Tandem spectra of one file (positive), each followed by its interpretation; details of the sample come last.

{"spectrum": 1, "precursor": 307.1915, "precursor_charge": "1+", "data": {"71.086": [19, "C5H11+"], "81.071": [16, "C6H9+"], "93.070": [14, "C7H9+"], "95.086": [15, "C7H11+"], "99.081": [17, "C6H11O+"], "107.086": [13, "C8H11+"], "121.101": [13, "C9H13+"], "137.096": [13, "C9H13O+"], "145.101": [14, "C11H13+"], "151.112": [17, "C10H15O+"], "163.112": [13, "C11H15O+"], "233.154": [31, "C15H21O2+ loss of C3H6O2"], "247.169": [14, "C16H23O2+ loss of C2H4O2"], "275.164": [100, "C17H23O3+ loss of CH4O"], "275.200": 15, "276.168": 17, "277.216": 25, "307.189": [43, "precursor"]}}
Call: The ion is C18H27O4+. Estimated probability 1.00. Retention time: 9.8 min.

{"spectrum": 2, "precursor": 267.1968, "precursor_charge": "1+", "data": {"81.071": [34, "C6H9+"], "95.086": [43, "C7H11+"], "107.086": [27, "C8H11+"], "111.044": [41, "C6H7O2+"], "121.102": [28, "C9H13+"], "135.081": [57, "C9H11O+"], "135.117": [37, "C10H15+"], "163.148": [29, "C12H19+"], "173.133": [33, "C13H17+ loss of C3H10O3"], "181.159": [58, "C12H21O+ loss of C4H6O2"], "191.143": [60, "C13H19O+ loss of C3H8O2"], "195.138": [45, "C12H19O2+ loss of C4H8O"], "209.154": [28, "C13H21O2+ loss of C3H6O"], "219.138": [92, "C14H19O2+ loss of C2H8O"], "237.149": [65, "C14H21O3+ loss of C2H6"], "255.159": 71, "265.180": 26, "267.195": [100, "precursor"]}}
Call: The ion is C16H27O3+. Estimated probability 0.99. Retention time: 9.8 min.

{"spectrum": 3, "precursor": 237.1858, "precursor_charge": "1+", "data": {"67.055": [27, "C5H7+"], "81.071": [46, "C6H9+"], "83.050": [37, "C5H7O+"], "93.070": [27, "C7H9+"], "95.086": [61, "C7H11+"], "97.065": [16, "C6H9O+"], "107.086": [30, "C8H11+"], "109.102": [29, "C8H13+"], "111.044": [100, "C6H7O2+"], "121.101": [39, "C9H13+"], "125.060": [21, "C7H9O2+"], "131.086": 19, "163.148": [29, "C12H19+ loss of C3H6O2"], "181.159": [59, "C12H21O+ loss of C3H4O"], "187.148": [38, "C14H19+ loss of CH6O2"], "205.159": [21, "C14H21O+ loss of CH4O"], "209.154": [27, "C13H21O2+ loss of C2H4"], "237.185": [20, "precursor"]}}
Call: The ion is C15H25O2+. Estimated probability 1.00. Retention time: 9.8 min.

{"spectrum": 4, "precursor": 181.1594, "precursor_charge": "1+", "data": {"55.019": [12, "C3H3O+"], "67.055": [9, "C5H7+"], "69.071": [15, "C5H9+"], "79.055": [9, "C6H7+"], "81.070": [15, "C6H9+"], "83.050": [66, "C5H7O+ loss of C7H14"], "93.070": [13, "C7H9+ loss of C5H12O"], "95.086": [19, "C7H11+ loss of C5H10O"], "97.065": [32, "C6H9O+ loss of C6H12"], "107.086": [18, "C8H11+ loss of C4H10O"], "109.102": [9, "C8H13+ loss of C4H8O"], "113.964": 12, "121.101": [19, "C9H13+ loss of C3H8O"], "135.117": [6, "C10H15+ loss of C2H6O"], "141.959": 7, "163.148": [12, "C12H19+ loss of H2O"], "179.143": 11, "181.159": [100, "precursor"]}}
Call: The ion is C12H21O+. Estimated probability 1.00. Retention time: 9.9 min.

{"spectrum": 5, "precursor": 342.2287, "precursor_charge": "1+", "data": {"57.071": [32, "C4H9+"], "81.071": [13, "C6H9+"], "107.086": [14, "C8H11+"], "149.096": [37, "C10H13O+"], "191.107": 23, "201.164": [16, "C15H21+"], "229.159": [49, "C16H21O+"], "247.169": [37, "C16H23O2+ loss of C2H9NO3"], "257.153": [26, "C17H21O2+ loss of CH11NO3"], "275.164": [97, "C17H23O3+ loss of CH9NO2"], "276.168": 16, "279.196": [100, "C17H27O3+ loss of CH5NO2"], "280.199": 16, "293.175": [82, "C17H25O4+ loss of CH7NO"], "294.178": 15, "311.185": [17, "C17H27O5+ loss of CH5N"], "325.201": [80, "C18H29O5+ loss of NH3"], "326.204": 16}}
Call: Ion C18H32NO5+, likely [M+NH4]+ of C18H28O5; structure open. Estimated probability 0.96. Retention time: 9.9 min.

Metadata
Listed for the study as a whole: Synechococcus, environmental samples
Instrument: Q Exactive HF-X
Preparation in this study: Solid-phase extracted (PPL) marine DOM samples; LC-MS/MS on Q Exactive HF-X, positive ionisation, MS2 acquisition.
Study design: Interlaboratory comparison of LC-MS analysis of marine dissolved organic matter and algal extracts. Runs are replicate injections of DOM samples and blanks from one lab in positive mode.
Method: positive mode, MS2, Q Exactive HF-X
Dataset: DOM Interlab-LCMS 2021 - lab 18
